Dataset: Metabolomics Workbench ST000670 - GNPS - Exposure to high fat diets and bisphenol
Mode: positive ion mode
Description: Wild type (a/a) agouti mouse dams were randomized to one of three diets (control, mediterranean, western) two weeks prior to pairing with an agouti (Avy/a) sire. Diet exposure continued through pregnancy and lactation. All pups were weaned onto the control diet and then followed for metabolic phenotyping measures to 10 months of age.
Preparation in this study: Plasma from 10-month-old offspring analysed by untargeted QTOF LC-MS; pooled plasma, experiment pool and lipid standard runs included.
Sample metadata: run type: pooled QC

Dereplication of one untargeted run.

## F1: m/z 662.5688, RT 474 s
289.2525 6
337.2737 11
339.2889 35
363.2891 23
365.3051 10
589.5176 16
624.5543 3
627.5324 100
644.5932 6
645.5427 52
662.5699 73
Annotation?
diacylglycerol; DG 38:4; C41H72O5; [M+NH4]+.
Peak assignments: 289.2525 = C20H33O+; 337.2737 = C21H37O3+; 339.2889 = C21H39O3+; 363.2891 = C23H39O3+; 365.3051 = C23H41O3+; 589.5176 = C38H69O4+; 627.5324 = C41H71O4+; 645.5427 = C41H73O5+; 662.5699 = C41H76NO5+ (precursor)

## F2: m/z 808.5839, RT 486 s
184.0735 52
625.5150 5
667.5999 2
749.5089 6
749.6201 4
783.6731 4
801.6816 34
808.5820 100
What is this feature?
Composition C44H84NNaO8P+; not identified further.
Peak assignments: 749.5089 = C41H75NaO8P+; 808.5820 = C44H84NNaO8P+ (precursor)

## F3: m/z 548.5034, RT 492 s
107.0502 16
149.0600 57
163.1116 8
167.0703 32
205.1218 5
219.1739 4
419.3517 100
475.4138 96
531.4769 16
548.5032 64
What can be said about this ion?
Composition C35H66NO3+; not identified further.
Peak assignments: 107.0502 = C7H7O+; 149.0600 = C9H9O2+; 163.1116 = C11H15O+; 167.0703 = C9H11O3+; 205.1218 = C13H17O2+; 219.1739 = C15H23O+; 419.3517 = C27H47O3+; 475.4138 = C31H55O3+; 531.4769 = C35H63O3+; 548.5032 = C35H66NO3+ (precursor)

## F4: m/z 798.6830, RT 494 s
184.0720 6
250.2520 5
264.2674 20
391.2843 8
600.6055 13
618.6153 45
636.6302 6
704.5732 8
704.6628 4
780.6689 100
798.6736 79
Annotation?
Formula C47H91NO8 ([M+H]+), rings plus double bonds: 3. No structure assigned.
Peak assignments: 250.2520 = C17H32N+; 264.2674 = C18H34N+; 391.2843 = C24H39O4+; 600.6055 = C41H78NO+; 618.6153 = C41H80NO2+; 636.6302 = C41H82NO3+; 780.6689 = C47H90NO7+; 798.6736 = C47H92NO8+ (precursor)

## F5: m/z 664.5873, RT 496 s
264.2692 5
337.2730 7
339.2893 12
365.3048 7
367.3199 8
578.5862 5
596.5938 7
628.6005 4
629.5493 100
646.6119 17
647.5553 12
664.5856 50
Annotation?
Composition C41H78NO5+; not identified further.
Peak assignments: 264.2692 = C18H34N+; 337.2730 = C21H37O3+; 339.2893 = C21H39O3+; 365.3048 = C23H41O3+; 367.3199 = C23H43O3+; 578.5862 = C38H76NO2+; 629.5493 = C41H73O4+; 664.5856 = C41H78NO5+ (precursor)

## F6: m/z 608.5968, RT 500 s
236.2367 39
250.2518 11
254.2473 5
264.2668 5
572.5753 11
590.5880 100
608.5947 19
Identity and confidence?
Composition C39H78NO3+; not identified further.
Peak assignments: 236.2367 = C16H30N+; 250.2518 = C17H32N+; 254.2473 = C16H32NO+; 572.5753 = C39H74NO+; 590.5880 = C39H76NO2+; 608.5947 = C39H78NO3+ (precursor)

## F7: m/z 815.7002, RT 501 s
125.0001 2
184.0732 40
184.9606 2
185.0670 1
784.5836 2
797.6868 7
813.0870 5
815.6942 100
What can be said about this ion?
Level 3: SM 42:1;O2 | C47H95N2O6P | [M+H]+.
Peak assignments: 125.0001 = C2H6O4P+; 184.0732 = C5H15NO4P+; 797.6868 = C47H94N2O5P+; 815.6942 = C47H96N2O6P+ (precursor)

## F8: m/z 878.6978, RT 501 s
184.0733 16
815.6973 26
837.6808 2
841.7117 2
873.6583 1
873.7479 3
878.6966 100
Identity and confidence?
ether phosphatidylcholine; PC O-44:5; C52H96NO7P; [M+H]+.
Peak assignments: 184.0733 = C5H15NO4P+; 878.6966 = C52H97NO7P+ (precursor)
